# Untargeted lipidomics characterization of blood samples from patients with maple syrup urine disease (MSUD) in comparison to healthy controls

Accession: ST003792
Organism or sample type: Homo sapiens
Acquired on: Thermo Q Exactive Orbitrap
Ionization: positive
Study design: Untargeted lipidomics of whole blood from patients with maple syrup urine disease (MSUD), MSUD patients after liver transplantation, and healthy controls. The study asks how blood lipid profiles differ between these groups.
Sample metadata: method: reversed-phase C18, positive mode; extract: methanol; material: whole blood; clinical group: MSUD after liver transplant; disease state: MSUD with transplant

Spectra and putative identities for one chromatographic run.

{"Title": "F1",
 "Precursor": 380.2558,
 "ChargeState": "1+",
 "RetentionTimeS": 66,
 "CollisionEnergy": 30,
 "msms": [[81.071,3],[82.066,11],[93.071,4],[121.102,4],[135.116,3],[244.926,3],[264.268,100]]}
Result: Lipid SPBP 18:1;O2 (C18H38NO5P, [M+H]+), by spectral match. (sphingoid base phosphate).
Annotated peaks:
81.071 C6H9+
82.066 C5H8N+
93.071 C7H9+
121.102 C9H13+

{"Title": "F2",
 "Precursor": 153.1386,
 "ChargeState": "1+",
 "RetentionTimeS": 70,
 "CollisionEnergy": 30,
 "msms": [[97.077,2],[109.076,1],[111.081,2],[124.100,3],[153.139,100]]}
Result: Ion formula C9H17N2+; adduct and structure open. Estimated probability 0.96.
Annotated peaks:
97.077 C5H9N2+
109.076 C6H9N2+
153.139 precursor

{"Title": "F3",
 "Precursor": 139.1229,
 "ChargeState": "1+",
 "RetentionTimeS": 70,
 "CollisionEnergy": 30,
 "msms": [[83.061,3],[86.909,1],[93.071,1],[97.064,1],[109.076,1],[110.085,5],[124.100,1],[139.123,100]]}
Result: C8H15N2+; most likely C8H14N2 as [M+H]+. No structure assigned. Estimated probability 0.79.
Annotated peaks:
83.061 C4H7N2+
93.071 C7H9+
109.076 C6H9N2+
139.123 precursor

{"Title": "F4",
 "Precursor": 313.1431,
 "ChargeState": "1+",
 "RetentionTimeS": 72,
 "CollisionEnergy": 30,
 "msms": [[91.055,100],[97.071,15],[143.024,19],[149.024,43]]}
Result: Benzyl butyl phthalate, CCCCOC(=O)c1ccccc1C(=O)OCc1ccccc1 or a close isomer (C19H20O4, [M+H]+). Estimated probability 0.90.
Possible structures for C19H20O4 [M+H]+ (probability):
Benzyl butyl phthalate, CCCCOC(=O)c1ccccc1C(=O)OCc1ccccc1 (0.90)
other (0.10)
Annotated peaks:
91.055 C7H7+
149.024 C8H5O3+

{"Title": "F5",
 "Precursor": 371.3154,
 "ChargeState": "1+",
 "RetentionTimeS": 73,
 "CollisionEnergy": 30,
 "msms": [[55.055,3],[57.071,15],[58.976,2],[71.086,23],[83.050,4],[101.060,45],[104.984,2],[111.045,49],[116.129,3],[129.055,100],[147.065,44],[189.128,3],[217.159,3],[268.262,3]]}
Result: Neutral formula C22H42O4 ([M+H]+); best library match Di(2-ethylhexyl) adipate, SMILES CCCCC(CC)COC(=O)CCCCC(=O)OCC(CC)CCCC. Belongs to Lipids and lipid-like molecules / Fatty Acyls.
Annotated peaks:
55.055 C4H7+
57.071 C4H9+ from *CCCC
71.086 C5H11+
83.050 C5H7O+
101.060 C5H9O2+
111.045 C6H7O2+
129.055 C6H9O3+
147.065 C6H11O4+

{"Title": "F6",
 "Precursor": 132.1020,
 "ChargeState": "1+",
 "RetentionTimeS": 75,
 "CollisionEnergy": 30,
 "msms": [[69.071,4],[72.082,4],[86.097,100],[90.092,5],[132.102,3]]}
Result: C6H14NO2+; most likely C6H13NO2 as [M+H]+. No structure assigned. Likely class: Carboxylic acids and derivatives. Estimated probability 1.00.
Possible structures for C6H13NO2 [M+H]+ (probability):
Leucine, CC(C)CC(N)C(=O)O (0.27)
Isoleucine, CCC(C)C(N)C(=O)O (0.15)
other (0.58)
Annotated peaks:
86.097 C5H12N+
90.092 C4H12NO+
132.102 precursor

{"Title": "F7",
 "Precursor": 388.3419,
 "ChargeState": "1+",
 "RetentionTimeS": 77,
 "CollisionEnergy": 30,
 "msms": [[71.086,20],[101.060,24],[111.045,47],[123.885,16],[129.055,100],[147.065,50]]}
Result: Ion formula C22H46NO4+; adduct and structure open. Estimated probability 1.00.
Annotated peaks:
71.086 C5H11+
101.060 C5H9O2+
111.045 C6H7O2+
129.055 C6H9O3+
147.065 C6H11O4+

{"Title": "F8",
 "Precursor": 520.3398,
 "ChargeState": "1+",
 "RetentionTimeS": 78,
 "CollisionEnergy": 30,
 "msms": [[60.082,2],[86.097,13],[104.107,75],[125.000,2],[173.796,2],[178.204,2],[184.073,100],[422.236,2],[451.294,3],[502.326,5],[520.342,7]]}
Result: LPC 18:2, C26H50NO7P, [M+H]+; lysophosphatidylcholine by its class-specific fragments.
Annotated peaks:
86.097 C5H12N+
104.107 C5H14NO+
184.073 C5H15NO4P+
520.342 precursor

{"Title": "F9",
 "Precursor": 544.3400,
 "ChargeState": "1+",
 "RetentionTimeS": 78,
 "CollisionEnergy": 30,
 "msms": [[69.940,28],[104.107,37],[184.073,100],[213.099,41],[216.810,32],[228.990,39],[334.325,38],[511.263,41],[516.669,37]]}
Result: Fragments are those of a lysophosphatidylcholine. Mass fits LPC 20:4, C28H50NO7P, as [M+H]+.
Annotated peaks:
104.107 C5H14NO+
184.073 C9H12O4+•
228.990 C8H6O6P+

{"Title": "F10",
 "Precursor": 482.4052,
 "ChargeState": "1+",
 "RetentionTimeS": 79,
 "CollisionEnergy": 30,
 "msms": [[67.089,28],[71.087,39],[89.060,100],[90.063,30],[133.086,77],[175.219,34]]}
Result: C25H56NO7+; most likely C25H52O7 as [M+NH4]+. No structure assigned. Likely class: Organooxygen compounds. Estimated probability 0.90.
Possible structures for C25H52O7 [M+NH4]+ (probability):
CCCCCCCCCCCCCOCCOCCOCCOCCOCCOCCO (0.20)
other (0.80)
Annotated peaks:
71.087 C5H11+

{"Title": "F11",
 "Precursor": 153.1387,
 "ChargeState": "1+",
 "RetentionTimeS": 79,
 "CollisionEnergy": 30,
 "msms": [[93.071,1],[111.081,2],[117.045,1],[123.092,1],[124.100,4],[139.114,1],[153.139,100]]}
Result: Ion formula C9H17N2+; adduct and structure open. Estimated probability 0.97.
Annotated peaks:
93.071 C7H9+
123.092 C7H11N2+
153.139 precursor

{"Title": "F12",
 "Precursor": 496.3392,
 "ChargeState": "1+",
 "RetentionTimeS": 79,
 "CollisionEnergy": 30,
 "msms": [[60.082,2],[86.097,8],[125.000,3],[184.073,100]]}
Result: Ion formula C24H51NO7P+; adduct and structure open. Estimated probability 0.99.
Annotated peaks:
86.097 C5H12N+
184.073 C5H15NO4P+

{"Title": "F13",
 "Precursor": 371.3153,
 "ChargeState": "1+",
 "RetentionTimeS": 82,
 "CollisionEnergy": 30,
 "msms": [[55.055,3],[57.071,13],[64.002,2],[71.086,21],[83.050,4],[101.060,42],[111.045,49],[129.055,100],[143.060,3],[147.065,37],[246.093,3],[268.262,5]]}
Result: [M+H]+ of Di(2-ethylhexyl) adipate (C22H42O4); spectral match. CCCCC(CC)COC(=O)CCCCC(=O)OCC(CC)CCCC A positional isomer or stereoisomer could give the same spectrum. Class: Fatty Acyls.
Annotated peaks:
55.055 C4H7+
57.071 C4H9+ from *CCCC
71.086 C5H11+
83.050 C5H7O+
101.060 C5H9O2+
111.045 C6H7O2+
129.055 C6H9O3+
147.065 C6H11O4+

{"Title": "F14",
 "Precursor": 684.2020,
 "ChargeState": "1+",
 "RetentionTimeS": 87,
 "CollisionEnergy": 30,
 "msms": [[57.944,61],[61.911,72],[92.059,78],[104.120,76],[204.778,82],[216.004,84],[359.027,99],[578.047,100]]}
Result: Unassigned.

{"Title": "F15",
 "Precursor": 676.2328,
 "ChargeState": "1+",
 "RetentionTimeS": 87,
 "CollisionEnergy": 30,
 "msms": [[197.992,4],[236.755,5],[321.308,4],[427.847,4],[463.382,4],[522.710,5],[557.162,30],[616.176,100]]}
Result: Not annotated.

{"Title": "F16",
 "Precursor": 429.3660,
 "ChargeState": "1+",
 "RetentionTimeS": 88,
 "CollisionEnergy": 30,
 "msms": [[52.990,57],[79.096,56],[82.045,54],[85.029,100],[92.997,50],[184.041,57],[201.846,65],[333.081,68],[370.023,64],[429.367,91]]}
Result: Not annotated.

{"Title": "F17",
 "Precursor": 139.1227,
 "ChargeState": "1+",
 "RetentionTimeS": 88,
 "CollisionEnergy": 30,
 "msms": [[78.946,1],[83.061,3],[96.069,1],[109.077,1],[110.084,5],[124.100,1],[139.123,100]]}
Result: Ion formula C8H15N2+; adduct and structure open. Estimated probability 1.00.
Possible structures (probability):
C4mim, CCCCn1cc[n+](C)c1 as [M]+ (0.20)
5-butan-2-yl-2-methyl-1H-imidazole, CCC(C)c1cnc(C)[nH]1 as [M+H]+ (0.09)
5-butan-2-yl-1-methylimidazole, CCC(C)c1cncn1C as [M+H]+ (0.05)
other (0.66)
Annotated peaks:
83.061 C4H7N2+
109.077 C6H9N2+
139.123 precursor

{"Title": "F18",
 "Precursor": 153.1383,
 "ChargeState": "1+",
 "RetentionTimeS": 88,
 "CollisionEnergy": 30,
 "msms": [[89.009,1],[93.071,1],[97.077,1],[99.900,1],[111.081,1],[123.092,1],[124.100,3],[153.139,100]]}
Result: Ion formula C9H17N2+; adduct and structure open. Estimated probability 0.97.
Annotated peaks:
93.071 C7H9+
97.077 C5H9N2+
123.092 C7H11N2+
153.139 precursor

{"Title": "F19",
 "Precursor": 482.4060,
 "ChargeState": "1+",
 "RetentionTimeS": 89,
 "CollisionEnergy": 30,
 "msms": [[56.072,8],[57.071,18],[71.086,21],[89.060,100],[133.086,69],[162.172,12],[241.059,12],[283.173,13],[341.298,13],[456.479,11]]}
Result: C25H56NO7+; most likely C25H52O7 as [M+NH4]+. No structure assigned. Likely class: Organooxygen compounds. Estimated probability 0.94.
Possible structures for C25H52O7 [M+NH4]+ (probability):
CCCCCCCCCCCCCOCCOCCOCCOCCOCCOCCO (0.30)
CC(C)CCCCCCCCCCOCCOCCOCCOCCOCCOCCO (0.11)
other (0.59)
Annotated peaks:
57.071 C4H9+
71.086 C5H11+

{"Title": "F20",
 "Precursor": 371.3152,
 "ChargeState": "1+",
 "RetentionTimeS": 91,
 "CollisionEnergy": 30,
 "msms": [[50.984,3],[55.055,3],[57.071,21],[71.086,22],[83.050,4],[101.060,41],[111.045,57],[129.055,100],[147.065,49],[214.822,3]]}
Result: C22H42O4, seen as [M+H]+. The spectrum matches Di(2-ethylhexyl) adipate, CCCCC(CC)COC(=O)CCCCC(=O)OCC(CC)CCCC (MSI level 2). A positional isomer or stereoisomer could give the same spectrum. Class: Fatty Acyls.
Annotated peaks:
55.055 C4H7+
57.071 C4H9+ from *CCCC
71.086 C5H11+
83.050 C5H7O+
101.060 C5H9O2+
111.045 C6H7O2+
129.055 C6H9O3+
147.065 C6H11O4+

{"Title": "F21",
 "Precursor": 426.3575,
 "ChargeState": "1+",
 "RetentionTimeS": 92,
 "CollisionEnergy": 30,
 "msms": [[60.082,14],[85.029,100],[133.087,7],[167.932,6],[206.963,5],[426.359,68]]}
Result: Ion formula C25H48NO4+; adduct and structure open. Estimated probability 0.95.
Annotated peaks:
60.082 C3H10N+
85.029 C4H5O2+
426.359 precursor

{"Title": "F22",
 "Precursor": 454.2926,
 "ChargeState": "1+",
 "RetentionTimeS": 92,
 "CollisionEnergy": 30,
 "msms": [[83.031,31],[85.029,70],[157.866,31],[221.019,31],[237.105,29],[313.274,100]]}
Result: Fragments are those of a lysophosphatidylethanolamine. Mass fits LPE 16:0, C21H44NO7P, as [M+H]+.
Annotated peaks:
85.029 C4H5O2+
313.274 C19H37O3+

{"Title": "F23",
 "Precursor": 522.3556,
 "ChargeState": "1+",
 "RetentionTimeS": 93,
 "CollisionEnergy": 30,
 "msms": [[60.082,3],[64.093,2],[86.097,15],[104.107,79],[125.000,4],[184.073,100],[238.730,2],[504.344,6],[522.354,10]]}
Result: LPC 18:1, C26H52NO7P, [M+H]+; lysophosphatidylcholine by its class-specific fragments. Double-bond position and branching are not determined.
Annotated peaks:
86.097 C5H12N+
104.107 C5H14NO+
184.073 C5H15NO4P+
522.354 precursor

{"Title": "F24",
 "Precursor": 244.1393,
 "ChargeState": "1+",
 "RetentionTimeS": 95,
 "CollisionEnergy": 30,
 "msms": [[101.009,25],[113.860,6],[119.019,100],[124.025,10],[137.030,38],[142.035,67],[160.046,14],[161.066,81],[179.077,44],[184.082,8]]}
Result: Unknown.

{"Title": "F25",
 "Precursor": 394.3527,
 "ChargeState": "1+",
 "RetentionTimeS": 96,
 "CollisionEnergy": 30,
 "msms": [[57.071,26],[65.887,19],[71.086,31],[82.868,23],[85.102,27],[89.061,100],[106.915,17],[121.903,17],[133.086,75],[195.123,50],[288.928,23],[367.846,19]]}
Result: C21H48NO5+; most likely C21H44O5 as [M+NH4]+. No structure assigned. Likely class: Organooxygen compounds. Estimated probability 0.93.
Possible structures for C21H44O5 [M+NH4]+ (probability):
2-[2-[2-(2-tridecoxyethoxy)ethoxy]ethoxy]ethanol, CCCCCCCCCCCCCOCCOCCOCCOCCO (0.30)
2-[2-[2-[2-(11-methyldodecoxy)ethoxy]ethoxy]ethoxy]ethanol, CC(C)CCCCCCCCCCOCCOCCOCCOCCO (0.05)
other (0.65)
Annotated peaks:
57.071 C4H9+
71.086 C5H11+
85.102 C6H13+
195.123 C8H19O5+

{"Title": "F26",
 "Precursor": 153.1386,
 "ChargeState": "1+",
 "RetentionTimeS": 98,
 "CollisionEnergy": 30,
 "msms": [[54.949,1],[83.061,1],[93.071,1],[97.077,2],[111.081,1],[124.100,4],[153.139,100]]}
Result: Ion formula C9H17N2+; adduct and structure open. Estimated probability 0.97.
Annotated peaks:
83.061 C4H7N2+
93.071 C7H9+
97.077 C5H9N2+
153.139 precursor

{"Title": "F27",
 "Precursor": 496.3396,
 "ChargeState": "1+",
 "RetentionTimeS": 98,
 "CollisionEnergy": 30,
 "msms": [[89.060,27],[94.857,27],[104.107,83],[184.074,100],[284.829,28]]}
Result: Lipid: LPC 16:0 (C24H50NO7P, [M+H]+). Branching and the place of the chain on the backbone are not determined.
Annotated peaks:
104.107 C5H14NO+
184.074 C5H15NO4P+

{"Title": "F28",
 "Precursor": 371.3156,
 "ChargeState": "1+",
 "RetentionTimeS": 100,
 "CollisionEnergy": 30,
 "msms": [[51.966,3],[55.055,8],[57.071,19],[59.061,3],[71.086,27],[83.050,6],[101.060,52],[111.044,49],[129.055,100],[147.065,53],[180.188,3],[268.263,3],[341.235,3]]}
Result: Di(2-ethylhexyl) adipate, C22H42O4, [M+H]+, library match (level 2). SMILES CCCCC(CC)COC(=O)CCCCC(=O)OCC(CC)CCCC. Belongs to Lipids and lipid-like molecules > Fatty Acyls.
Annotated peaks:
55.055 C4H7+
57.071 C4H9+ from *CCCC
71.086 C5H11+
83.050 C5H7O+
101.060 C5H9O2+
111.044 C6H7O2+
129.055 C6H9O3+
147.065 C6H11O4+

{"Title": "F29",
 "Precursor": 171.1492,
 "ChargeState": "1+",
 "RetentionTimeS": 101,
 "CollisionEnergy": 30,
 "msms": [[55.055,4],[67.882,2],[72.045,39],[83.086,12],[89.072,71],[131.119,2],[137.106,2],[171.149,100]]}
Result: C9H19N2O+; most likely C9H18N2O as [M+H]+. No structure assigned. Estimated probability 0.90.
Possible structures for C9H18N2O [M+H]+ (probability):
3-Cyclohexyl-1,1-dimethylurea, CN(C)C(=O)NC1CCCCC1 (0.28)
other (0.72)
Annotated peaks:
55.055 C4H7+
72.045 C3H6NO+
83.086 C6H11+
89.072 C3H9N2O+
171.149 precursor

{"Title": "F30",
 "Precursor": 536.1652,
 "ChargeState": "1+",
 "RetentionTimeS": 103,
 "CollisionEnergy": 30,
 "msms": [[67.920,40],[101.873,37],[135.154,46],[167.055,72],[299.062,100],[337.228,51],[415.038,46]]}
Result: Not annotated.
